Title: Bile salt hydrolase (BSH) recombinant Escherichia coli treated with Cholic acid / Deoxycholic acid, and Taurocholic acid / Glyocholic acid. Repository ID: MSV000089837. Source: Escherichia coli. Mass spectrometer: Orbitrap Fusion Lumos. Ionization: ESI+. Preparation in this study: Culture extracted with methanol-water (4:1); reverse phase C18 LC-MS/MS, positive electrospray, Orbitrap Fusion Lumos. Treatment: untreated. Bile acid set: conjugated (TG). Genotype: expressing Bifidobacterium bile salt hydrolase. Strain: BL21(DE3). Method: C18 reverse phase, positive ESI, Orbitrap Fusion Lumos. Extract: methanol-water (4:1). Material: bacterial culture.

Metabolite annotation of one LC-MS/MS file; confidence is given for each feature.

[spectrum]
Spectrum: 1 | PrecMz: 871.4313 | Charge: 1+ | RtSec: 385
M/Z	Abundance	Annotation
125.071	8	C6H9N2O+
159.092	9	C10H11N2+
170.060	3	C11H8NO+
185.165	3	C10H21N2O+
213.160	4	C11H21N2O2+
256.144	16	C15H18N3O+
262.103	3	C9H16N3O6+
284.139	19	C16H18N3O2+
327.202	5	C15H27N4O4+
398.182	4
399.166	23
431.157	4
448.183	5
513.209	5	C24H29N6O7+
527.224	3
545.235	70
610.334	8
659.278	17	C29H39N8O10+
725.361	19	C35H49N8O9+
853.420	4	C40H57N10O11+ (loss of H2O)
854.404	4	C40H56N9O12+ (loss of NH3)
871.430	100	precursor
Interpretation: Likely formula C40H58N10O12 ([M+H]+, ion C40H59N10O12+). Likely class: Polypeptides.

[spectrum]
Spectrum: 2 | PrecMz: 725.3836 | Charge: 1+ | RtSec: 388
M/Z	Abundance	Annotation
86.097	4	C5H12N+
167.082	7	C8H11N2O2+
183.150	15
184.109	5
195.077	6
211.145	11
212.104	29	C11H16O4+•
286.178	44	C14H20N7+
309.157	7	C15H17N8+
422.242	10
440.216	5
497.275	100
650.354	8
708.360	4
725.386	27	precursor
Interpretation: Likely formula C32H52N8O11 ([M+H]+, ion C32H53N8O11+). Likely class: Polypeptides.

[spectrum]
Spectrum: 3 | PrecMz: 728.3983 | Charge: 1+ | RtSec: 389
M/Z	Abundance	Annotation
86.097	3	C5H12N+
120.081	2	C8H10N+
127.087	7	C6H11N2O+
155.082	15	C7H11N2O2+
183.150	15
195.077	3
211.145	6
217.135	6
240.172	3
245.130	5
252.136	6	C14H20O4+•
268.167	4
284.125	4	C13H14N7O+
330.204	7	C16H24N7O+
337.225	20
365.221	14	C21H27N5O+•
387.226	4
484.279	49	C27H38N3O5+
514.290	7	C28H40N3O6+
609.343	4
631.348	2
728.401	100	precursor
Interpretation: Likely formula C36H53N7O9 ([M+H]+, ion C36H54N7O9+). Likely class: Polypeptides.
Chance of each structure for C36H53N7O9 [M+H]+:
CCC(C)C(NC(=O)C1CCCN1C(=O)CNC(=O)C1CCCN1C(=O)C(Cc1ccccc1)NC(=O)C1CCCN1)C(=O)NC(C(=O)O)C(C)O (in silico): 11%
something else: 89%

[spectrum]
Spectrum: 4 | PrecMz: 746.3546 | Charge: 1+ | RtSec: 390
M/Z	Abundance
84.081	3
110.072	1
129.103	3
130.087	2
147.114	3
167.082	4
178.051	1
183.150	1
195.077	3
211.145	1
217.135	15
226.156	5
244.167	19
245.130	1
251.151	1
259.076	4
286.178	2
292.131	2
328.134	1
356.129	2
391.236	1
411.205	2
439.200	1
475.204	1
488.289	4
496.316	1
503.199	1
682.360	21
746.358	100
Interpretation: Unknown.

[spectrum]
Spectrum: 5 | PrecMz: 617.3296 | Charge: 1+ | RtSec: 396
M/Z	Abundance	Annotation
86.096	7	C5H12N+
120.081	9	C8H10N+
127.087	22	C6H11N2O+
155.081	22	C7H11N2O2+
183.149	43	C10H19N2O+
211.144	36	C11H19N2O2+
217.134	5	C13H17N2O+
219.134	5	C9H19N2O4+
245.128	4	C14H17N2O2+
284.139	9	C16H18N3O2+
298.176	4	C14H24N3O4+
302.150	8	C16H20N3O3+
316.187	94	C14H26N3O5+
371.208	5	C20H27N4O3+
399.203	7	C21H27N4O4+
463.255	12	C23H35N4O6+
484.292	9	C26H38N5O4+
512.287	19	C27H38N5O5+
617.329	100	precursor
Interpretation: Likely formula C30H44N6O8 ([M+H]+, ion C30H45N6O8+). Likely class: Polypeptides.
Chance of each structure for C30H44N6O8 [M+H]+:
CC(C)CC(NC(=O)C1CCCN1C(=O)C(Cc1ccccc1)NC(=O)C1CCCN1C(=O)CN)C(=O)NC(CO)C(=O)O (in silico): 8%
CCC(C)C(NC(=O)C1CCCN1C(=O)C(Cc1ccccc1)NC(=O)C1CCCN1C(=O)CN)C(=O)NC(CO)C(=O)O (in silico): 8%
something else: 84%

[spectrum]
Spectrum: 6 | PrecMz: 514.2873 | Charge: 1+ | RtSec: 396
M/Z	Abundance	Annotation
70.065	33	C4H8N+
71.068	7
72.081	12	C4H10N+
159.076	6	C6H11N2O3+
187.071	5	C7H11N2O4+
229.154	100	C11H21N2O3+
230.158	84
Interpretation: Composition C23H40N5O8+; not identified further.

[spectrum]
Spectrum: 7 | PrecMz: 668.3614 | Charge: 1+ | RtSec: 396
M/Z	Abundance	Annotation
86.096	4	C5H12N+
125.071	5	C6H9N2O+
167.082	11	C8H11N2O2+
168.085	6
184.108	8	C8H14N3O2+
195.076	6	C9H11N2O3+
201.123	5	C9H17N2O3+
212.103	46	C9H14N3O3+
213.106	26
214.108	8
229.155	65	C11H21N2O3+
230.158	44
231.160	15
440.251	40	C20H34N5O6+
441.217	4
441.254	72
442.219	5	C20H32N3O8+
442.256	100	C22H32N7O3+
653.341	10
Interpretation: Likely formula C30H49N7O10 ([M+H]+, ion C30H50N7O10+).

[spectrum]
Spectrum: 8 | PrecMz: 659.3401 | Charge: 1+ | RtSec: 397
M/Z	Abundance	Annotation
120.081	37	C8H10N+
121.084	10
141.102	33	C7H13N2O+
142.106	9
148.081	4
169.097	32	C8H13N2O2+
170.101	12
183.113	9	C9H15N2O2+
199.108	29	C9H15N2O3+
200.111	12
217.134	10	C13H17N2O+
218.137	7
227.103	64	C10H15N2O4+
228.106	24
229.118	20	C10H17N2O4+
230.122	7
245.113	6	C10H17N2O5+
245.128	10	C14H17N2O2+
246.132	6
247.129	8	C10H19N2O5+
298.155	5	C17H20N3O2+
299.159	6
316.166	7	C17H22N3O3+
317.169	8
326.171	5	C15H24N3O5+
344.182	100	C15H26N3O6+
345.185	84	C24H25O2+
491.250	15	C24H35N4O7+
492.253	32	C19H36N6O9+•
543.264	7
589.307	4
642.332	6
Interpretation: Likely formula C32H46N6O9 ([M+H]+, ion C32H47N6O9+). Likely class: Carboxylic acids and derivatives.
Chance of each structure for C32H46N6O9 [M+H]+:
CC(N)C(=O)N1CCCC1C(=O)NC(Cc1ccccc1)C(=O)N1CCCC1C(=O)NC(CCC(=O)O)C(=O)NC(C(=O)O)C(C)C (in silico): 23%
something else: 77%

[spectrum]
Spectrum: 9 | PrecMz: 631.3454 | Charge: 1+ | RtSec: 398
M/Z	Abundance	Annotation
86.096	14	C5H12N+
120.081	13	C8H10N+
121.084	4
127.087	40	C6H11N2O+
128.090	9
155.081	34	C7H11N2O2+
156.085	9
183.149	62	C10H19N2O+
184.153	32
211.144	50	C11H19N2O2+
212.147	25
213.016	4
217.134	7	C13H17N2O+
218.137	4
233.150	6	C10H21N2O4+
245.128	5	C14H17N2O2+
246.132	4
256.144	4	C15H18N3O+
284.139	10	C16H18N3O2+
285.143	9
302.150	9	C16H20N3O3+
303.153	9
312.192	8	C15H26N3O4+
313.195	6	C24H25+
330.202	100	C15H28N3O5+
331.206	87	C24H27O+
372.211	8
399.203	5	C21H27N4O4+
400.206	9
477.271	5	C24H37N4O6+
478.274	19	C19H38N6O8+•
485.295	15
512.287	6	C27H38N5O5+
513.290	44	C24H41N4O8+
614.337	7
Interpretation: Likely formula C31H46N6O8 ([M+H]+, ion C31H47N6O8+). Likely class: Polypeptides.

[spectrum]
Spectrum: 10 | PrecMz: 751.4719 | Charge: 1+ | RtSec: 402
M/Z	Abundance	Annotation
130.050	4	C5H8NO3+
147.076	12	C5H11N2O3+
169.133	13	C9H17N2O+
171.149	8	C9H19N2O+
197.128	7	C10H17N2O2+
199.144	13	C10H19N2O2+
211.144	5	C11H19N2O2+
244.129	100	C10H18N3O4+
296.197	7	C15H26N3O3+
310.212	6	C16H28N3O3+
312.228	6	C16H30N3O3+
395.265	4
409.281	8
440.250	73	C20H34N5O6+
480.354	5	C25H46N5O4+
508.349	32	C26H46N5O5+
553.334	8	C26H45N6O7+
751.471	72	precursor
Interpretation: Likely formula C36H62N8O9 ([M+H]+, ion C36H63N8O9+). Likely class: Carboxylic acids and derivatives.

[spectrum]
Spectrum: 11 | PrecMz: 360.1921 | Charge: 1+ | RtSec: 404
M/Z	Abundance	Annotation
70.065	93	C4H8N+
98.060	9	C5H8NO+
126.055	7	C6H8NO2+
195.113	6	C10H15N2O2+
263.139	83	C14H19N2O3+ (loss of C5H7NO)
360.192	100	precursor
Interpretation: Composition C19H26N3O4+; not identified further. Likely class: Polypeptides. Possibly formed in the source.

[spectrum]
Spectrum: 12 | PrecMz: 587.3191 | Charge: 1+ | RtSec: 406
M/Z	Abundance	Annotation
86.096	6	C5H12N+
120.081	8	C8H10N+
127.087	22	C6H11N2O+
155.082	21	C7H11N2O2+
183.149	34	C10H19N2O+
189.123	7	C8H17N2O3+
211.144	25	C11H19N2O2+
217.134	4	C13H17N2O+
284.139	7	C16H18N3O2+
286.176	100	C13H24N3O4+
302.150	6	C16H20N3O3+
399.203	6	C21H27N4O4+
433.245	12	C22H33N4O5+
484.292	5	C26H38N5O4+
512.287	12	C27H38N5O5+ (loss of C2H5NO2)
587.319	70	precursor
Interpretation: Likely formula C29H42N6O7 ([M+H]+, ion C29H43N6O7+). Likely class: Polypeptides.
Chance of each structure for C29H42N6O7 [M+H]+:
CC(C)CC(NC(=O)C1CCCN1C(=O)C(Cc1ccccc1)NC(=O)C1CCCN1C(=O)CN)C(=O)NCC(=O)O (in silico): 13%
CCC(C)C(NC(=O)C1CCCN1C(=O)C(Cc1ccccc1)NC(=O)C1CCCN1C(=O)CN)C(=O)NCC(=O)O (in silico): 6%
something else: 81%

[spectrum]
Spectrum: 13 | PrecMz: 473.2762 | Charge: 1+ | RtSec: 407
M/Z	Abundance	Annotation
70.065	57	C4H8N+
71.068	10
120.081	5	C8H10N+
217.133	13	C13H17N2O+
218.137	13
229.154	100	C11H21N2O3+
230.158	74
245.128	7	C14H17N2O2+
246.132	8
377.226	5
Interpretation: Likely formula C25H36N4O5 ([M+H]+, ion C25H37N4O5+). Likely class: Polypeptides.
Chance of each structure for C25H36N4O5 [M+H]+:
CCC(C)C(NC(=O)C1CCCN1C(=O)C(Cc1ccccc1)NC(=O)C1CCCN1)C(=O)O (in silico): 7%
CC(C)CC(NC(=O)C1CCCN1C(=O)C(Cc1ccccc1)NC(=O)C1CCCN1)C(=O)O (in silico): 6%
something else: 87%

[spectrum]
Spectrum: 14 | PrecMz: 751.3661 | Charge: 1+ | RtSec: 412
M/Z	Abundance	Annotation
120.081	11	C8H10N+
136.076	48	C8H10NO+
137.079	17
166.086	26	C9H12NO2+
167.090	14
169.133	45	C9H17N2O+
170.137	21
181.097	15	C9H13N2O2+
197.128	31	C10H17N2O2+
198.132	11
209.092	12	C10H13N2O3+
210.096	6
233.128	18	C13H17N2O2+
234.132	19
261.123	34	C14H17N2O3+
262.127	27
263.129	9
263.139	58	C14H19N2O3+
264.142	45
265.144	16
326.171	24	C15H24N3O5+
327.174	33	C24H23O+
328.177	14
342.181	18	C19H24N3O3+
343.184	18
344.187	11	C21H22N5+
360.192	9	C19H26N3O4+
361.195	17	C28H25+
362.198	8
393.184	6	C28H25O2+
394.187	8	C21H24N5O3+
462.243	7	C32H32NO2+
463.245	7
489.234	36	C24H33N4O7+
490.237	88	C19H34N6O9+•
491.240	100
Interpretation: Likely formula C38H50N6O10 ([M+H]+, ion C38H51N6O10+). Likely class: Carboxylic acids and derivatives.
Chance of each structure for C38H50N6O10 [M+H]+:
CC(C)C(NC(=O)C1CCCN1C(=O)C(N)Cc1ccc(O)cc1)C(=O)NC(CCC(=O)O)C(=O)N1CCCC1C(=O)NC(Cc1ccccc1)C(=O)O: 49%
CC(C)C(NC(=O)C(N)Cc1ccc(O)cc1)C(=O)N1CCCC1C(=O)NC(CCC(=O)O)C(=O)N1CCCC1C(=O)NC(Cc1ccccc1)C(=O)O: 3%
something else: 48%

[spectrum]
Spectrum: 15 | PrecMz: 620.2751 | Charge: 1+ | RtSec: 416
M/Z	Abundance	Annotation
104.053	4	C4H10NS+
116.070	31	C5H10NO2+
117.074	5
120.081	14	C8H10N+
167.081	15	C8H11N2O2+
168.085	5
185.092	16	C8H13N2O3+
217.133	83	C13H17N2O+
218.137	54
233.095	14
234.099	6
245.128	70	C14H17N2O2+
246.132	57	C15H20NS+
261.090	18
262.093	9
263.139	10	C14H19N2O3+
264.142	10	C15H22NOS+
340.133	12
341.136	12	C24H21S+
358.143	6	C15H24N3O5S+
359.146	6
360.192	61
361.195	100
459.206	5	C23H31N4O4S+
460.209	19
478.220	10	C26H30N4O5+•
487.201	5	C24H31N4O5S+
488.204	21	C24H30N3O8+
505.212	7	C24H33N4O6S+
506.214	29	C27H30N4O6+•
603.267	13
Interpretation: Likely formula C29H41N5O8S ([M+H]+, ion C29H42N5O8S+). Likely class: Polypeptides.
Chance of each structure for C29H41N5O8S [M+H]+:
CSCCC(NC(=O)C(N)CCC(=O)O)C(=O)N1CCCC1C(=O)NC(Cc1ccccc1)C(=O)N1CCCC1C(=O)O (in silico): 22%
something else: 78%

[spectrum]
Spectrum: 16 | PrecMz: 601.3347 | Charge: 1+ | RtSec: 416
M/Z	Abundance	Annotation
86.096	7	C5H12N+
120.081	8	C8H10N+
127.086	21	C6H11N2O+
155.081	20	C7H11N2O2+
183.149	41	C10H19N2O+
203.139	6	C9H19N2O3+
211.144	32	C11H19N2O2+
217.133	4	C13H17N2O+
284.139	9	C16H18N3O2+
300.192	100	C14H26N3O4+
302.150	7	C16H20N3O3+
371.208	4	C20H27N4O3+
399.203	7	C21H27N4O4+
447.260	12	C23H35N4O5+
484.292	7	C26H38N5O4+
512.286	16	C27H38N5O5+ (loss of C3H7NO2)
601.334	78	precursor
Interpretation: Likely formula C30H44N6O7 ([M+H]+, ion C30H45N6O7+). Likely class: Polypeptides.
Chance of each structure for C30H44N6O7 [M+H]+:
CC(C)CC(NC(=O)C1CCCN1C(=O)C(Cc1ccccc1)NC(=O)C1CCCN1C(=O)CN)C(=O)NC(C)C(=O)O (in silico): 8%
CCC(C)C(NC(=O)C1CCCN1C(=O)C(Cc1ccccc1)NC(=O)C1CCCN1C(=O)CN)C(=O)NC(C)C(=O)O (in silico): 4%
something else: 88%

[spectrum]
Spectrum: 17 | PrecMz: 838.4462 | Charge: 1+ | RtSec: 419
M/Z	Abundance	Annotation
127.087	2	C6H11N2O+
155.081	8	C7H11N2O2+
183.149	7	C10H19N2O+
213.087	1	C9H13N2O4+
217.134	2	C13H17N2O+
230.114	7	C9H16N3O4+
240.171	2	C12H22N3O2+
245.128	2	C14H17N2O2+
252.134	4	C12H18N3O3+
337.223	20	C17H29N4O3+
365.218	12
399.203	1
434.276	1
440.250	1
462.271	1
467.265	1
484.292	1
512.287	1
577.298	2	C27H41N6O8+
581.345	2	C31H45N6O5+
594.325	15	C27H44N7O8+
609.340	3	C32H45N6O6+
741.392	1	C36H53N8O9+ (loss of C5H7NO)
821.419	3	C41H57N8O10+ (loss of NH3)
838.445	100	precursor
Interpretation: Likely formula C41H59N9O10 ([M+H]+, ion C41H60N9O10+). Likely class: Peptidomimetics.
Chance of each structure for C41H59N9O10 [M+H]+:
CCC(C)C(NC(=O)C1CCCN1C(=O)CNC(=O)C1CCCN1C(=O)C(Cc1ccccc1)NC(=O)C1CCCN1)C(=O)N1CCCC1C(=O)NC(CC(N)=O)C(=O)O: 52%
CC(C)CC(NC(=O)C1CCCN1C(=O)CNC(=O)C1CCCN1C(=O)C(Cc1ccccc1)NC(=O)C1CCCN1)C(=O)N1CCCC1C(=O)NC(CC(N)=O)C(=O)O (in silico): 5%
something else: 43%

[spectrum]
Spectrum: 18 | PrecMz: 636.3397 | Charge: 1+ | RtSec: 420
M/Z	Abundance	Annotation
86.096	6	C5H12N+
116.071	12	C5H10NO2+
120.081	20	C8H10N+
136.076	14	C8H10NO+
233.128	73	C13H17N2O2+
233.165	12	C14H21N2O+
261.123	67	C14H17N2O3+
261.160	12	C15H21N2O2+
279.134	9	C14H19N2O4+
358.213	9	C20H28N3O3+
376.187	100	C19H26N3O5+
493.281	10	C28H37N4O4+
521.276	19	C29H37N4O5+
636.340	18	precursor
Interpretation: Likely formula C34H45N5O7 ([M+H]+, ion C34H46N5O7+).
Chance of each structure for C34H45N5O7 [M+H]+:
CC(C)CC(NC(=O)C(N)Cc1ccccc1)C(=O)N1CCCC1C(=O)NC(Cc1ccc(O)cc1)C(=O)N1CCCC1C(=O)O (in silico): 6%
CCC(C)C(NC(=O)C(N)Cc1ccccc1)C(=O)N1CCCC1C(=O)NC(Cc1ccc(O)cc1)C(=O)N1CCCC1C(=O)O (in silico): 5%
something else: 89%
